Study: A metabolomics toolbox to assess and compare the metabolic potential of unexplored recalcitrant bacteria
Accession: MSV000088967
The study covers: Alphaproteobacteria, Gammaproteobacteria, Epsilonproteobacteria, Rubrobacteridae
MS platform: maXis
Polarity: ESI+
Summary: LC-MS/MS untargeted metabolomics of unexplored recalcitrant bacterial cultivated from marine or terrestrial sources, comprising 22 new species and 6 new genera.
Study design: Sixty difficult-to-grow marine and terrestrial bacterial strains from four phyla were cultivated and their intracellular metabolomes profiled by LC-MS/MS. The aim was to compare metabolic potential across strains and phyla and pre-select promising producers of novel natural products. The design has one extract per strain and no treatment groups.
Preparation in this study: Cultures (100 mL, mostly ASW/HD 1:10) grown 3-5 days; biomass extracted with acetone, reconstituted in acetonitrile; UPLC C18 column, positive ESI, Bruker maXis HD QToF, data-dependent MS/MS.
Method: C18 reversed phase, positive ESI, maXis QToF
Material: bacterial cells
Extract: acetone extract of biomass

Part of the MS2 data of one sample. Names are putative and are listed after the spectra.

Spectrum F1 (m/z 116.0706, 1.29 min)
70.0650 | 100 "C4H8N+ pyrrolinium (proline/pyrrolidine immonium)"; 71.0683 | 5; 116.0707 | 23 "C5H10NO2+ precursor"
Spectrum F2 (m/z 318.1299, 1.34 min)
68.0494 | 12 "C4H6N+"; 76.0396 | 6 "C2H6NO2+"; 84.0441 | 22 "C4H6NO+"; 86.0599 | 47 "C4H8NO+"; 102.0551 | 5 "C4H8NO2+";
118.0865 | 6 "C5H12NO2+"; 189.0871 | 24 "C7H13N2O4+"; 197.0920 | 46 "C9H13N2O3+"; 225.0871 | 100 "C10H13N2O4+"; 226.0904 | 14
Spectrum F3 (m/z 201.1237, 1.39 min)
68.0492 | 4; 70.0652 | 4 "C4H8N+"; 84.0807 | 100 "C5H10N+"; 85.0842 | 5; 86.0601 | 5 "C4H8NO+";
130.0865 | 99 "C6H12NO2+"; 131.0902 | 6; 141.1026 | 6 "C7H13N2O+"; 155.1181 | 6 "C8H15N2O+"; 201.1237 | 20 "C9H17N2O3+ precursor"
Spectrum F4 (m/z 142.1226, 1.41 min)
70.0650 | 16 "C4H8N+"; 83.0491 | 4 "C5H7O+"; 84.0807 | 35 "C5H10N+"; 96.0804 | 6 "C6H10N+"; 99.0806 | 17 "C6H11O+";
142.1228 | 100 "C8H16NO+ precursor"
Spectrum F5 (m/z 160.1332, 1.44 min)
58.0649 | 4 "C3H8N+"; 60.0806 | 11 "C3H10N+"; 83.0490 | 23 "C5H7O+"; 84.0806 | 13 "C5H10N+"; 100.0754 | 4 "C5H10NO+";
101.0598 | 67 "C5H9O2+"; 102.0630 | 5; 102.0914 | 20 "C5H12NO+"; 142.1227 | 25 "C8H16NO+"; 160.1331 | 100 "C8H18NO2+ precursor"
Spectrum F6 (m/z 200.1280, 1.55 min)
70.0647 | 12 "C4H8N+"; 84.0807 | 29 "C5H10N+"; 86.0600 | 11 "C4H8NO+"; 96.0810 | 7 "C6H10N+"; 130.0867 | 76 "C6H12NO2+";
131.0903 | 4; 142.0869 | 100 "C7H12NO2+"; 143.0899 | 6; 155.0824 | 4
Spectrum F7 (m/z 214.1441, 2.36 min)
70.0650 | 28 "C4H8N+"; 116.0704 | 22 "C5H10NO2+"; 125.0711 | 3; 156.1020 | 100 "C8H14NO2+"; 157.1059 | 10
Spectrum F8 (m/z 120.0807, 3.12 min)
65.0384 | 4 "C5H5+"; 77.0384 | 27 "C6H5+"; 91.0543 | 16 "C7H7+"; 93.0700 | 10 "C7H9+"; 95.0490 | 2;
103.0542 | 56 "C8H7+"; 104.0573 | 4; 105.0448 | 8; 118.0653 | 3; 120.0808 | 100 "C8H10N+ precursor"

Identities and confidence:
F1 (116.0706): C5H9NO2, seen as [M+H]+; assigned to Proline, O=C(O)C1CCCN1.
Chance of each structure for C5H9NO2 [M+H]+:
- Proline, O=C(O)C1CCCN1: 92%
- not listed: 8%
F2 (318.1299): C12H20N3O7+; most likely C12H19N3O7 as [M+H]+. No structure assigned.
Chance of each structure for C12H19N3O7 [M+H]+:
- NC(CCC(=O)O)C(=O)N1CCC(O)C1C(=O)NCC(=O)O (in silico): 7%
- NC(CCC(=O)O)C(=O)N1CC(O)CC1C(=O)NCC(=O)O (in silico): 6%
- not listed: 87%
F3 (201.1237): Tentative composition C9H17N2O3+. May be an in-source fragment.
F4 (142.1226): The ion is C8H16NO+.
F5 (160.1332): The ion is C8H18NO2+.
F6 (200.1280): C10H18NO3+; most likely C10H17NO3 as [M+H]+. No structure assigned.
Chance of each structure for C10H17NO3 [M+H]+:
- CC(=O)CC(C)N1CCCC1C(=O)O: 18%
- not listed: 82%
F7 (214.1441): C11H20NO3+; most likely C11H19NO3 as [M+H]+. No structure assigned.
Chance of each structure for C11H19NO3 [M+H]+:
- CC(=O)CC(C)(C)N1CCCC1C(=O)O (in silico): 16%
- 2-[2-(2-oxopropyl)pyrrolidin-1-yl]butanoic acid, CCC(C(=O)O)N1CCCC1CC(C)=O: 5%
- CCC(CC(C)=O)N1CCCC1C(=O)O (in silico): 3%
- not listed: 76%
F8 (120.0807): The ion is C8H10N+.
